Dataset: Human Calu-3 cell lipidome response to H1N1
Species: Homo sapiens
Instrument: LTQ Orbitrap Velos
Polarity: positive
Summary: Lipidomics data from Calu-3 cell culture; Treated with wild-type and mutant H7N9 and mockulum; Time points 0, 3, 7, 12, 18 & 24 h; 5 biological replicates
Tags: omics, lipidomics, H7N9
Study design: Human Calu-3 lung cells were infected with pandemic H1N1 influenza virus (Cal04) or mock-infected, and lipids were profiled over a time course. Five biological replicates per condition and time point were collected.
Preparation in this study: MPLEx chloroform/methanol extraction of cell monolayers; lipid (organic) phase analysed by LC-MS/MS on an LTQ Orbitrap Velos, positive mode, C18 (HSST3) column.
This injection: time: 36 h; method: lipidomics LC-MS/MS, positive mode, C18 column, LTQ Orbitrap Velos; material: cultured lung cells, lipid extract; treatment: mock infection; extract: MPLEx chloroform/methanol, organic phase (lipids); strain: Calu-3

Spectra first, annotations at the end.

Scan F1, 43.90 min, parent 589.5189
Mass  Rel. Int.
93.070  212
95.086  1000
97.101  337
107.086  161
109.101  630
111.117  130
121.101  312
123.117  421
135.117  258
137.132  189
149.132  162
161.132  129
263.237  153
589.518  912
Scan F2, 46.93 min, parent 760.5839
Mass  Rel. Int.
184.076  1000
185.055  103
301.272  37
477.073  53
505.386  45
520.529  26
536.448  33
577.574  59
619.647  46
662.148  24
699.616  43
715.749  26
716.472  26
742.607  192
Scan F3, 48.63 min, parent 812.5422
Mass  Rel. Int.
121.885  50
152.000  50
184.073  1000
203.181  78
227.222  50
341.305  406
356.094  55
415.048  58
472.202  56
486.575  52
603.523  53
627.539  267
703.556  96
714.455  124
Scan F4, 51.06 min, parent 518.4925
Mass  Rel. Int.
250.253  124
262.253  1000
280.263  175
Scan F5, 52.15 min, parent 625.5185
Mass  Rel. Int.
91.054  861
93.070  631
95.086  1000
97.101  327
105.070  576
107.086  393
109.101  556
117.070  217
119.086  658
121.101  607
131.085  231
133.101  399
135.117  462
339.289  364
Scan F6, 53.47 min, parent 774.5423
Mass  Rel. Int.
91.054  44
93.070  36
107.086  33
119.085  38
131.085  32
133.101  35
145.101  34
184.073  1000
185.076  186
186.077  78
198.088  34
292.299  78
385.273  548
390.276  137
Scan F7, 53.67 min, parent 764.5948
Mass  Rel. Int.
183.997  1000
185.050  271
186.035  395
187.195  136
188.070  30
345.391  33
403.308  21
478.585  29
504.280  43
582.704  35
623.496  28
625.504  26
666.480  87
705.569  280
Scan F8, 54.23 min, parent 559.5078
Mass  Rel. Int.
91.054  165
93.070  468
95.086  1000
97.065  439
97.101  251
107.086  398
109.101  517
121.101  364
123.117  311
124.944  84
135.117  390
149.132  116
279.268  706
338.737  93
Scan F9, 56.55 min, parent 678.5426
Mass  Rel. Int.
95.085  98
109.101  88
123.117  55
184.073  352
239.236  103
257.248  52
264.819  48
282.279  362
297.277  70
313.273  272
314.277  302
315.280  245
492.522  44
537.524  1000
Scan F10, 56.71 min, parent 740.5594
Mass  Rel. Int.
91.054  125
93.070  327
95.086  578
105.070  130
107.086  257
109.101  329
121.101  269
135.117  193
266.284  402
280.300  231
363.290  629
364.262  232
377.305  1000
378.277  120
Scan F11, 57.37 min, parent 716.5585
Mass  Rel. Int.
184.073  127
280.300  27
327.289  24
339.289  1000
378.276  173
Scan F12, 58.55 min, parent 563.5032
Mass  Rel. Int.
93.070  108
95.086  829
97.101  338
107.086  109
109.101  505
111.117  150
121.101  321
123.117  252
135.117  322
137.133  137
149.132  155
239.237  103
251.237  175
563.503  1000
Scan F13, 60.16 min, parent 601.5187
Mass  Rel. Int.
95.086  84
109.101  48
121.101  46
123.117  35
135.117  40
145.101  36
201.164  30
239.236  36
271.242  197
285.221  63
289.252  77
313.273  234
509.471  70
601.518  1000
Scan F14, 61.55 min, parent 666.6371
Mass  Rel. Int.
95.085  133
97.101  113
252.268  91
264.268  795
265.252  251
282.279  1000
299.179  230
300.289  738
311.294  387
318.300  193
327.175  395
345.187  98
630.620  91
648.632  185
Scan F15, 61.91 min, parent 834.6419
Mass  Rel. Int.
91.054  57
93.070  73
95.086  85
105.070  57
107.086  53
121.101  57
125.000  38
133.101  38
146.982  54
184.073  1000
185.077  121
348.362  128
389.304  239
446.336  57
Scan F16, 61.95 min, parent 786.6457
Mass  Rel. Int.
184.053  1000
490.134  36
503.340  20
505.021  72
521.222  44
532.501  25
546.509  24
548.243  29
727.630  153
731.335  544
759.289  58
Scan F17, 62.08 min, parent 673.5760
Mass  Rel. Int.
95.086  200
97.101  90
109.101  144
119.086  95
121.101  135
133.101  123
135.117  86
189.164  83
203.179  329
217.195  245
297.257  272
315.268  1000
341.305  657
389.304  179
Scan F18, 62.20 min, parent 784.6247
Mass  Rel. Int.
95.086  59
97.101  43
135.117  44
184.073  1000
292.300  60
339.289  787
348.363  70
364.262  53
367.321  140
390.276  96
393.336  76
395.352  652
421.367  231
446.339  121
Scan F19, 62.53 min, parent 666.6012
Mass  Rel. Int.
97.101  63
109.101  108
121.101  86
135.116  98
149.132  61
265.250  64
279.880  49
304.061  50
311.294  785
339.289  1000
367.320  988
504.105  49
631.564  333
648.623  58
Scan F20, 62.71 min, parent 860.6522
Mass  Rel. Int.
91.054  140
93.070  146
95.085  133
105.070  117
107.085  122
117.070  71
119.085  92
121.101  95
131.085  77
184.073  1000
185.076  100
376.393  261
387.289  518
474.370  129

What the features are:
F1 (589.5189): The ion is C38H69O4+. Class: Glycerolipids.
F2 (760.5839): Lipid PC 34:1 (C42H82NO8P, [M+H]+); chains and positions are not fixed.
F3 (812.5422): Ion C44H79NO10P+, likely [M+H]+ of C44H78NO10P; structure open. Class: Glycerophospholipids.
F4 (518.4925): The ion is C34H64NO2+.
F5 (625.5185): The ion is C41H69O4+. Class: Glycerolipids.
F6 (774.5423): The ion is C45H77NO7P+. Class: Glycerophospholipids.
F7 (764.5948): Unknown.
F8 (559.5078): Best formula C37H66O3 as [M+H]+; not identified further.
F9 (678.5426): The ion is C37H77NO7P+. Class: Glycerophospholipids.
F10 (740.5594): The ion is C42H79NO7P+. Class: Glycerophospholipids.
F11 (716.5585): The ion is C40H79NO7P+. Class: Glycerophospholipids.
F12 (563.5032): The ion is C36H67O4+. Class: Glycerolipids.
F13 (601.5187): Ion formula probably C39H69O4+.
F14 (666.6371): C42H83NO4, [M+H]+: Cer 42:1;O3 or an isomer (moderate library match). Sum composition; the individual chains are not resolved. (ceramide)
F15 (834.6419): The ion is C49H89NO7P+. Class: Glycerophospholipids.
F16 (786.6457): Not annotated.
F17 (673.5760): Ion C43H77O5+, likely [M+H]+ of C43H76O5; structure open. Class: Glycerolipids.
F18 (784.6247): Lipid PE O-40:3 (C45H86NO7P, [M+H]+); chains and positions are not fixed.
F19 (666.6012): diacylglycerol; DG 18:1_20:1; C41H76O5; [M+NH4]+. Double-bond positions are not determined.
F20 (860.6522): The ion is C51H91NO7P+. Class: Glycerophospholipids.
